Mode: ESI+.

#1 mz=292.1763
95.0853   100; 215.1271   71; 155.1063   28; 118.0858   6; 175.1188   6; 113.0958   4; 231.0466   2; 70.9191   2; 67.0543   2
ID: Likely formula C13H22O6 ([M+NH4]+, ion C13H26NO6+). Class: Carboxylic acids and derivatives. (p = 0.99).
Annotated peaks: m/z 95.0853 C7H11+ loss of C6H15NO6; m/z 155.1063 C9H15O2+ loss of C4H11NO4; m/z 215.1271 C11H19O4+ loss of C2H7NO2

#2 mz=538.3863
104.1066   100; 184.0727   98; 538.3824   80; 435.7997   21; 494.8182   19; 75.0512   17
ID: Lipid: LPC 19:0 (C27H56NO7P, [M+H]+).
Annotated peaks: m/z 104.1066 C5H14NO+; m/z 184.0727 C5H15NO4P+; m/z 538.3824 precursor

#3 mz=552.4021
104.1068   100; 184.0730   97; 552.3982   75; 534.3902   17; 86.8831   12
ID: [M+H]+ of LPC 20:0, C28H58NO7P. (p = 0.99).
Annotated peaks: m/z 104.1068 C5H14NO+; m/z 184.0730 C5H15NO4P+; m/z 534.3902 C28H57NO6P+ loss of H2O; m/z 552.3982 precursor

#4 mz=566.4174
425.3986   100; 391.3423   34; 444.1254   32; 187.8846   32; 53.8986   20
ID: Fragments are those of a lysophosphatidylethanolamine. Mass fits LPE 24:0, C29H60NO7P, as [M+H]+.
Annotated peaks: m/z 425.3986 C27H53O3+ loss of C2H8NO4P

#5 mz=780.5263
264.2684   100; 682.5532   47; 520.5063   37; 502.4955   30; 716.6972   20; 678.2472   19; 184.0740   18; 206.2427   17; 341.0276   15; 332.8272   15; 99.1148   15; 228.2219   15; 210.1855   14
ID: [M+H]+ of SHexCer 34:1;O2, C40H77NO11S. (p = 0.99).
Annotated peaks: m/z 210.1855 C13H24NO+; m/z 264.2684 C18H34N+; m/z 502.4955 C34H64NO+; m/z 520.5063 C34H66NO2+

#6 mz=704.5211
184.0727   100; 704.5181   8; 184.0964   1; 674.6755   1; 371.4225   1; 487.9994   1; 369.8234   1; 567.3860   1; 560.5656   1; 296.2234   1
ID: Level 3: PC 30:1 | C38H74NO8P | [M+H]+.
Annotated peaks: m/z 184.0727 C5H15NO4P+; m/z 704.5181 precursor

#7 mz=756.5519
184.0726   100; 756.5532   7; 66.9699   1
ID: Likely formula C42H78NO8P ([M+H]+, ion C42H79NO8P+). Class: Glycerophospholipids. (p = 0.92).
Annotated peaks: m/z 184.0726 C5H15NO4P+; m/z 756.5532 precursor

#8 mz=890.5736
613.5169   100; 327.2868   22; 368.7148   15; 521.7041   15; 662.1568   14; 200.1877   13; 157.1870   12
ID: Lipid: PI 37:4 (C46H81O13P, [M+NH4]+).
Annotated peaks: m/z 327.2868 C20H39O3+; m/z 613.5169 C40H69O4+

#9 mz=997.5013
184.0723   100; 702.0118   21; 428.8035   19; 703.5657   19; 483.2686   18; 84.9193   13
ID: No annotation.

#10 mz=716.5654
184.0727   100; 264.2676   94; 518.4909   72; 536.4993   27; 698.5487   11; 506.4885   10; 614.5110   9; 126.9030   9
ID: Not annotated.

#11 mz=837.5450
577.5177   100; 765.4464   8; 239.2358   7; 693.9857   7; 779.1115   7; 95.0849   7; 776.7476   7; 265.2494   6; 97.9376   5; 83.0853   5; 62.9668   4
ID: Likely formula C43H81O13P ([M+H]+, ion C43H82O13P+). Class: Glycerophospholipids. (p = 0.94).
Annotated peaks: m/z 83.0853 C6H11+; m/z 95.0849 C7H11+; m/z 239.2358 C16H31O+; m/z 577.5177 C37H69O4+

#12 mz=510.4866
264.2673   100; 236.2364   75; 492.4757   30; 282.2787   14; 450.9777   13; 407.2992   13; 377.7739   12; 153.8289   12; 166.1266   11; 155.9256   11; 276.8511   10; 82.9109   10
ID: [M+H]+ of Cer 32:1;O2, C32H63NO3 (rule-based lipid annotation).
Annotated peaks: m/z 236.2364 C16H30N+; m/z 264.2673 C18H34N+; m/z 282.2787 C18H36NO+; m/z 492.4757 C32H62NO2+ loss of H2O

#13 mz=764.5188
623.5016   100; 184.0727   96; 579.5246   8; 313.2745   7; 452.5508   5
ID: Ion formula C43H75NO8P+; adduct and structure open. Class: Glycerophospholipids. (p = 1.00).
Annotated peaks: m/z 184.0727 C5H15NO4P+; m/z 623.5016 C41H67O4+ loss of C2H8NO4P

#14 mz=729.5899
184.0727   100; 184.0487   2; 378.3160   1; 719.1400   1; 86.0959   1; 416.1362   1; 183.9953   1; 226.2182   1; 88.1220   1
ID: Level 3: SM 36:2;O2 | C41H81N2O6P | [M+H]+. Only the total of carbons and double bonds is known.
Annotated peaks: m/z 184.0727 C5H15NO4P+

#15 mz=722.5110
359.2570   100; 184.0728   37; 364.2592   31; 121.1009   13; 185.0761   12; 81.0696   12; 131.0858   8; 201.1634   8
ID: Ion formula C41H73NO7P+; adduct and structure open. Class: Glycerophospholipids. (p = 1.00).
Annotated peaks: m/z 81.0696 C6H9+; m/z 121.1009 C9H13+; m/z 131.0858 C10H11+; m/z 184.0728 C5H15NO4P+; m/z 201.1634 C15H21+; m/z 359.2570 C23H35O3+; m/z 364.2592 C18H39NO4P+

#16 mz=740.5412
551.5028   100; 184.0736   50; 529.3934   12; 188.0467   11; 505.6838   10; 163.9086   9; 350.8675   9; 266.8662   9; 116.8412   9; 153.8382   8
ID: PG 32:0, C38H75O10P, [M+NH4]+; phosphatidylglycerol (or its isomer BMP) by its class-specific fragments. Sum composition; the individual chains are not resolved.
Annotated peaks: m/z 188.0467 C7H11NO3P+; m/z 551.5028 C35H67O4+ loss of C3H12NO6P

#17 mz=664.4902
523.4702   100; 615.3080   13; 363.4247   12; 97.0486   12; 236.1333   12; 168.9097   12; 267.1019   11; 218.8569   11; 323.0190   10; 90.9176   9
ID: Fragments are those of a phosphatidylethanolamine. Mass fits PE 30:0, C35H70NO8P, as [M+H]+.
Annotated peaks: m/z 523.4702 C33H63O4+ loss of C2H8NO4P

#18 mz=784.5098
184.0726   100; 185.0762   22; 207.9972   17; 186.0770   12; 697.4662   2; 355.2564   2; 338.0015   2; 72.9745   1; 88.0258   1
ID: Ion formula C40H76NNaO10P+; adduct and structure open. Class: Glycerophospholipids. This ion alone may not settle the call. (p = 0.96).
Annotated peaks: m/z 207.9972 C3H8NNaO6P+

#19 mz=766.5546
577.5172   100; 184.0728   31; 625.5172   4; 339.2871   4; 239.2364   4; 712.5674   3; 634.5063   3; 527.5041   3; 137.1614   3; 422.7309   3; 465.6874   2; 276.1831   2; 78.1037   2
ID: Ion formula C40H81NO10P+; adduct and structure open. Class: Glycerophospholipids. (p = 0.94).
Annotated peaks: m/z 184.0728 C5H15NO4P+; m/z 339.2871 C21H39O3+; m/z 577.5172 C37H69O4+ loss of C3H12NO6P

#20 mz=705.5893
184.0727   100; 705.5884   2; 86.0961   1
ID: Likely formula C39H81N2O6P ([M+H]+, ion C39H82N2O6P+). Class: Sphingolipids. (p = 0.91).
Annotated peaks: m/z 184.0727 C5H15NO4P+; m/z 705.5884 precursor

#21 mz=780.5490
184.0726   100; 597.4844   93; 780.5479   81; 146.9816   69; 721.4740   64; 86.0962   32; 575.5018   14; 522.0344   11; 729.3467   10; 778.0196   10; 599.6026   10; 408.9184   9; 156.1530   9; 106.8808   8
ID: Ion formula C42H80NNaO8P+; adduct and structure open. Class: Glycerophospholipids. (p = 0.99).
Annotated peaks: m/z 86.0962 C5H12N+; m/z 146.9816 C2H5NaO4P+; m/z 721.4740 C39H71NaO8P+ loss of C3H9N; m/z 780.5479 precursor

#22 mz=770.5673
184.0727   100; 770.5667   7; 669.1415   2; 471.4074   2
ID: Best ion formula, uncertain: C43H81NO8P+.
Annotated peaks: m/z 184.0727 C5H15NO4P+; m/z 770.5667 precursor

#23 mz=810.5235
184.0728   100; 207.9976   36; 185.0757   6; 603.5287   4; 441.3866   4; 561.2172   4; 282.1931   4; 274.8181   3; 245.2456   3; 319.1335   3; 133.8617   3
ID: Ion formula C42H78NNaO10P+; adduct and structure open. Class: Glycerophospholipids. This ion alone may not settle the call. (p = 0.93).
Annotated peaks: m/z 207.9976 C3H8NNaO6P+; m/z 603.5287 C37H72NaO4+

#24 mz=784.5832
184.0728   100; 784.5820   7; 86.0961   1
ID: Likely formula C44H82NO8P ([M+H]+, ion C44H83NO8P+). Class: Glycerophospholipids. (p = 0.94).
Annotated peaks: m/z 184.0728 C5H15NO4P+; m/z 784.5820 precursor

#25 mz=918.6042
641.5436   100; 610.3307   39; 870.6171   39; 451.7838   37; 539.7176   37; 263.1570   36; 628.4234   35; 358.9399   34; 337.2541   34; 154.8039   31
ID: Formula only (level 4): ion C48H89NO13P+; adduct uncertain.
Annotated peaks: m/z 610.3307 C28H53NO11P+

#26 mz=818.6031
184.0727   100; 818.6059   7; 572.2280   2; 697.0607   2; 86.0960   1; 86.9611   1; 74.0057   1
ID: [M+H]+ of PC O-40:7, C48H84NO7P (rule-based lipid annotation).
Annotated peaks: m/z 184.0727 C5H15NO4P+; m/z 818.6059 precursor

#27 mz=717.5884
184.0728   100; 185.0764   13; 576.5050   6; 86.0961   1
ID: Likely formula C40H81N2O6P ([M+H]+, ion C40H82N2O6P+). Class: Sphingolipids. (p = 0.94).
Annotated peaks: m/z 184.0728 C5H15NO4P+

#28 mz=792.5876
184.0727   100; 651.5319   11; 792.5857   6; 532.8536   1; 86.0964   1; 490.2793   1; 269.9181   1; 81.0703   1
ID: Lipid: PC O-38:6 (C46H82NO7P, [M+H]+).
Annotated peaks: m/z 184.0727 C5H15NO4P+; m/z 792.5857 precursor

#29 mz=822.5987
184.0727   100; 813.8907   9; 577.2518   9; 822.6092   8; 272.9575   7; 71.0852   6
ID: Ion formula C47H85NO8P+; adduct and structure open. Class: Glycerophospholipids. (p = 0.91).
Annotated peaks: m/z 71.0852 C5H11+; m/z 184.0727 C5H15NO4P+

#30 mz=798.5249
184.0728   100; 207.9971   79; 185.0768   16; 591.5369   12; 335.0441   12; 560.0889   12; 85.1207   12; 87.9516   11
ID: Ion formula C41H78NNaO10P+; adduct and structure open. Class: Glycerophospholipids. This ion alone may not settle the call. (p = 0.97).
Annotated peaks: m/z 207.9971 C3H8NNaO6P+

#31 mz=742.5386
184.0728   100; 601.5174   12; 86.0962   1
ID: Ion formula C41H77NO8P+; adduct and structure open. Class: Glycerophospholipids. (p = 1.00).
Annotated peaks: m/z 184.0728 C5H15NO4P+; m/z 601.5174 C39H69O4+ loss of C2H8NO4P

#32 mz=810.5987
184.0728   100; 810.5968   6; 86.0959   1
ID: Likely formula C46H84NO8P ([M+H]+, ion C46H85NO8P+). Class: Glycerophospholipids. (p = 0.95).
Annotated peaks: m/z 184.0728 C5H15NO4P+; m/z 810.5968 precursor

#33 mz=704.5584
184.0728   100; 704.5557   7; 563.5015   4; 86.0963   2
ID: [M+H]+ of PC O-31:1, C39H78NO7P. (p = 0.99).
Annotated peaks: m/z 184.0728 C5H15NO4P+; m/z 563.5015 C36H67O4+ loss of C3H12NO3P; m/z 704.5557 precursor

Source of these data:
Organism: Homo sapiens
MS platform: Thermo Q Exactive Orbitrap
Study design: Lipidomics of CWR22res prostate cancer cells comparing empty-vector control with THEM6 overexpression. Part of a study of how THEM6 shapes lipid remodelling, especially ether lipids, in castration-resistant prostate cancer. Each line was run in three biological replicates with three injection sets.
Strain: CWR22res
Genotype: THEM6 overexpression
Extract: butanol-methanol 1:1
Material: prostate cancer cells
Sample: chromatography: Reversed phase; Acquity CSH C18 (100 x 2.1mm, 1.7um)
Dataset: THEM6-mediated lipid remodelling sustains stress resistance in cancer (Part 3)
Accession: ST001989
